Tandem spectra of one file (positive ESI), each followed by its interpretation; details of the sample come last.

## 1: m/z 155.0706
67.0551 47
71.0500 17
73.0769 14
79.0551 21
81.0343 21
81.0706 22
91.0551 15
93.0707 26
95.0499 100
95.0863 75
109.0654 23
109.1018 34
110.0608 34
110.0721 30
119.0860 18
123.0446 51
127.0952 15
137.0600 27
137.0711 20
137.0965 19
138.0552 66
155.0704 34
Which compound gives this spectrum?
C8H11O3+; most likely C8H10O3 as [M+H]+. No structure assigned. Observed at 432 s.
Assigned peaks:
  m/z 67.0551 C5H7+ (loss of C3H4O3)
  m/z 71.0500 C4H7O+ (loss of C4H4O2)
  m/z 79.0551 C6H7+ (loss of C2H4O3)
  m/z 81.0343 C5H5O+ (loss of C3H6O2)
  m/z 81.0706 C6H9+ (loss of C2H2O3)
  m/z 91.0551 C7H7+ (loss of CH2O2 + H2O)
  m/z 93.0707 C7H9+ (loss of CH2O3)
  m/z 95.0499 C6H7O+ (loss of C2H4O2)
  m/z 109.0654 C7H9O+ (loss of CH2O2)
  m/z 123.0446 C7H7O2+ (loss of CH4O)
  m/z 137.0600 C8H9O2+ (loss of H2O)
  m/z 155.0704 C8H11O3+ precursor

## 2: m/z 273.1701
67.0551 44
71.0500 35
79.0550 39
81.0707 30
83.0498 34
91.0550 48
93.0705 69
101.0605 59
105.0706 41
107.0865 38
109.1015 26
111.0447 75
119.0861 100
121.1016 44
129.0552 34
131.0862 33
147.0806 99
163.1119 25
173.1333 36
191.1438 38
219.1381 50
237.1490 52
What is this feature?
Composition C14H25O5+; not identified further. Observed at 433 s.
Assigned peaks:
  m/z 67.0551 C5H7+
  m/z 71.0500 C4H7O+
  m/z 79.0550 C6H7+
  m/z 81.0707 C6H9+
  m/z 83.0498 C5H7O+
  m/z 91.0550 C7H7+
  m/z 93.0705 C7H9+
  m/z 101.0605 C5H9O2+
  m/z 105.0706 C8H9+
  m/z 107.0865 C8H11+
  m/z 109.1015 C8H13+
  m/z 111.0447 C6H7O2+
  m/z 119.0861 C9H11+
  m/z 121.1016 C9H13+
  m/z 129.0552 C6H9O3+
  m/z 131.0862 C10H11+
  m/z 147.0806 C10H11O+
  m/z 163.1119 C11H15O+
  m/z 173.1333 C13H17+
  m/z 191.1438 C13H19O+ (loss of CH6O4)
  m/z 219.1381 C14H19O2+ (loss of 3 H2O)
  m/z 237.1490 C14H21O3+ (loss of 2 H2O)

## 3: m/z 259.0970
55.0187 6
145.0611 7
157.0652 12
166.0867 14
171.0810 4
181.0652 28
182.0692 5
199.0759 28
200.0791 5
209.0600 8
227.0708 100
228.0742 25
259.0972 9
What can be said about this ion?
C15H15O4+; most likely C15H14O4 as [M+H]+. No structure assigned. Observed at 433 s.
Assigned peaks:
  m/z 55.0187 C3H3O+
  m/z 157.0652 C11H9O+
  m/z 171.0810 C12H11O+ (loss of C3H4O3)
  m/z 181.0652 C13H9O+ (loss of C2H6O3)
  m/z 199.0759 C13H11O2+ (loss of C2H4O2)
  m/z 209.0600 C14H9O2+ (loss of CH6O2)
  m/z 227.0708 C14H11O3+ (loss of CH4O)
  m/z 259.0972 C15H15O4+ precursor

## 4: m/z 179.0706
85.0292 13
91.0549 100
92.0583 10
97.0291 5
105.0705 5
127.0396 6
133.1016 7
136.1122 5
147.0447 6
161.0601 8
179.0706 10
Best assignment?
Composition C10H11O3+; not identified further. Observed at 433 s.
Assigned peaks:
  m/z 85.0292 C4H5O2+ (loss of C6H6O)
  m/z 91.0549 C7H7+ (loss of C3H4O3)
  m/z 97.0291 C5H5O2+ (loss of C5H6O)
  m/z 105.0705 C8H9+ (loss of C2H2O3)
  m/z 127.0396 C6H7O3+ (loss of C4H4)
  m/z 147.0447 C9H7O2+ (loss of CH4O)
  m/z 161.0601 C10H9O2+ (loss of H2O)
  m/z 179.0706 C10H11O3+ precursor

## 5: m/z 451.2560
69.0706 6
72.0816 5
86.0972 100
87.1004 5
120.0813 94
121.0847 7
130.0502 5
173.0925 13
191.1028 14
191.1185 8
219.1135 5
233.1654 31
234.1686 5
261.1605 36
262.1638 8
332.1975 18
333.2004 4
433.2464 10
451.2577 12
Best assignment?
C22H35N4O6+; most likely C22H34N4O6 as [M+H]+. No structure assigned. Observed at 433 s.
Chance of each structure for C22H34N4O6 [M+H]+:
  CCC(C)C(N)C(=O)NC(Cc1ccccc1)C(=O)NC(C)C(=O)NC(C(=O)O)C(C)O (in silico), p=0.14
  other, p=0.86
Assigned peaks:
  m/z 69.0706 C5H9+
  m/z 72.0816 C4H10N+
  m/z 86.0972 C5H12N+
  m/z 120.0813 C8H10N+
  m/z 130.0502 C5H8NO3+
  m/z 173.0925 C7H13N2O3+
  m/z 191.1028 C7H15N2O4+
  m/z 191.1185 C11H15N2O+
  m/z 219.1135 C12H15N2O2+
  m/z 233.1654 C14H21N2O+
  m/z 261.1605 C15H21N2O2+
  m/z 332.1975 C18H26N3O3+
  m/z 433.2464 C22H33N4O5+ (loss of H2O)
  m/z 451.2577 C22H35N4O6+ precursor

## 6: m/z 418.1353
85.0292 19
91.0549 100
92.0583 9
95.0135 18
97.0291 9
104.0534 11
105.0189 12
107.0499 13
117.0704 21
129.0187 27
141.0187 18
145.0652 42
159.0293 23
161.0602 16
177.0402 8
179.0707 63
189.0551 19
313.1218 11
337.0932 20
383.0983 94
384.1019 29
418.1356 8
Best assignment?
Composition C17H24NO11+; not identified further. Class: Organooxygen compounds. Observed at 434 s.
Assigned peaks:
  m/z 85.0292 C4H5O2+
  m/z 91.0549 C7H7+
  m/z 95.0135 C5H3O2+
  m/z 97.0291 C5H5O2+
  m/z 105.0189 C3H5O4+
  m/z 107.0499 C7H7O+
  m/z 117.0704 C9H9+
  m/z 129.0187 C5H5O4+
  m/z 141.0187 C6H5O4+
  m/z 145.0652 C10H9O+
  m/z 159.0293 C6H7O5+
  m/z 161.0602 C10H9O2+
  m/z 177.0402 C6H9O6+
  m/z 179.0707 C10H11O3+
  m/z 189.0551 C11H9O3+
  m/z 337.0932 C16H17O8+ (loss of CH7NO3)
  m/z 383.0983 C17H19O10+ (loss of H2O + NH3)
  m/z 418.1356 C17H24NO11+ precursor

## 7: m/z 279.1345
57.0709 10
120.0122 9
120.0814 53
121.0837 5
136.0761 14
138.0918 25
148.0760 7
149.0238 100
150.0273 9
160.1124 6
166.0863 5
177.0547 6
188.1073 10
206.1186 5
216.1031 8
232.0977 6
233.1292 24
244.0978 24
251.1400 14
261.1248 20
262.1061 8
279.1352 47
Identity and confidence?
C14H19N2O4+; most likely C14H18N2O4 as [M+H]+. No structure assigned. Observed at 434 s.
Assigned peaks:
  m/z 57.0709 C4H9+
  m/z 120.0814 C8H10N+
  m/z 136.0761 C8H10NO+
  m/z 138.0918 C8H12NO+
  m/z 148.0760 C9H10NO+
  m/z 149.0238 C8H5O3+
  m/z 160.1124 C11H14N+
  m/z 166.0863 C9H12NO2+
  m/z 177.0547 C10H9O3+
  m/z 188.1073 C12H14NO+ (loss of C2H5NO3)
  m/z 206.1186 C12H16NO2+ (loss of C2H3NO2)
  m/z 216.1031 C13H14NO2+ (loss of CH5NO2)
  m/z 232.0977 C13H14NO3+ (loss of CH5NO)
  m/z 233.1292 C13H17N2O2+ (loss of CH2O2)
  m/z 244.0978 C14H14NO3+ (loss of H2O + NH3)
  m/z 251.1400 C13H19N2O3+ (loss of CO)
  m/z 261.1248 C14H17N2O3+ (loss of H2O)
  m/z 279.1352 C14H19N2O4+ precursor

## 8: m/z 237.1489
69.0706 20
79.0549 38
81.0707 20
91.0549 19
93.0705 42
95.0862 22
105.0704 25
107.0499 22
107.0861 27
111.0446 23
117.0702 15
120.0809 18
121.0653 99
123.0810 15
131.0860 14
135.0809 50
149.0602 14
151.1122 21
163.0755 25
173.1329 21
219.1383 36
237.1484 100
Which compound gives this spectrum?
Level 4: C14H21O3+. May be an in-source fragment of scan 2. Observed at 435 s.
Assigned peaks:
  m/z 69.0706 C5H9+
  m/z 79.0549 C6H7+
  m/z 81.0707 C6H9+
  m/z 91.0549 C7H7+
  m/z 93.0705 C7H9+
  m/z 95.0862 C7H11+
  m/z 105.0704 C8H9+
  m/z 107.0499 C7H7O+
  m/z 107.0861 C8H11+
  m/z 111.0446 C6H7O2+
  m/z 117.0702 C9H9+
  m/z 121.0653 C8H9O+
  m/z 123.0810 C8H11O+
  m/z 131.0860 C10H11+
  m/z 135.0809 C9H11O+
  m/z 149.0602 C9H9O2+ (loss of C5H12O)
  m/z 151.1122 C10H15O+ (loss of C4H6O2)
  m/z 163.0755 C10H11O2+ (loss of C4H10O)
  m/z 173.1329 C13H17+ (loss of CH2O2 + H2O)
  m/z 219.1383 C14H19O2+ (loss of H2O)
  m/z 237.1484 C14H21O3+ precursor

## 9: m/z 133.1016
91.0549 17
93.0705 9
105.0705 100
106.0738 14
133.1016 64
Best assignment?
Composition C10H13+; not identified further. Observed at 435 s.
Assigned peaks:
  m/z 91.0549 C7H7+ (loss of C3H6)
  m/z 93.0705 C7H9+ (loss of C3H4)
  m/z 105.0705 C8H9+ (loss of C2H4)
  m/z 133.1016 C10H13+ precursor

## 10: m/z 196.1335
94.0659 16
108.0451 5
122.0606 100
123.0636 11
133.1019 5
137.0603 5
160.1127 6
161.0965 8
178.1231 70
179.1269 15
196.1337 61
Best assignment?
Composition C11H18NO2+; not identified further. Observed at 435 s.
Assigned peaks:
  m/z 94.0659 C6H8N+
  m/z 108.0451 C6H6NO+ (loss of C5H12O)
  m/z 122.0606 C7H8NO+ (loss of C4H10O)
  m/z 133.1019 C10H13+ (loss of CH5NO2)
  m/z 137.0603 C8H9O2+ (loss of C3H9N)
  m/z 160.1127 C11H14N+ (loss of 2 H2O)
  m/z 161.0965 C11H13O+ (loss of H2O + NH3)
  m/z 178.1231 C11H16NO+ (loss of H2O)
  m/z 196.1337 C11H18NO2+ precursor

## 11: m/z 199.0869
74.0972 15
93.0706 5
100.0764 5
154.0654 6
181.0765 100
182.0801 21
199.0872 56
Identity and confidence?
C12H11N2O+; most likely C12H10N2O as [M+H]+. No structure assigned. Observed at 436 s.
Chance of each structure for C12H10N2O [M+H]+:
  OCc1nccc2c1[nH]c1ccccc12, p=0.18
  9H-pyrido[3,4-b]indol-3-ylmethanol, OCc1cc2c(cn1)[nH]c1ccccc12, p=0.09
  other, p=0.73
Assigned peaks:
  m/z 154.0654 C11H8N+ (loss of CH3NO)
  m/z 181.0765 C12H9N2+ (loss of H2O)
  m/z 199.0872 C12H11N2O+ precursor

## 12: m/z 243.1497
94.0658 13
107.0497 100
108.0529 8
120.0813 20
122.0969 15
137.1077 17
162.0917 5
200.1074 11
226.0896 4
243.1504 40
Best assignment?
C15H19N2O+; most likely C15H18N2O as [M+H]+. No structure assigned. Observed at 439 s.
Assigned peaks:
  m/z 94.0658 C6H8N+
  m/z 107.0497 C7H7O+
  m/z 120.0813 C8H10N+
  m/z 122.0969 C8H12N+
  m/z 137.1077 C8H13N2+
  m/z 162.0917 C10H12NO+ (loss of C5H7N)
  m/z 200.1074 C13H14NO+ (loss of C2H5N)
  m/z 243.1504 C15H19N2O+ precursor

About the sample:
Sample origin: Cyrtopodium glutiniferum
MS platform: Q Exactive Plus
Preparation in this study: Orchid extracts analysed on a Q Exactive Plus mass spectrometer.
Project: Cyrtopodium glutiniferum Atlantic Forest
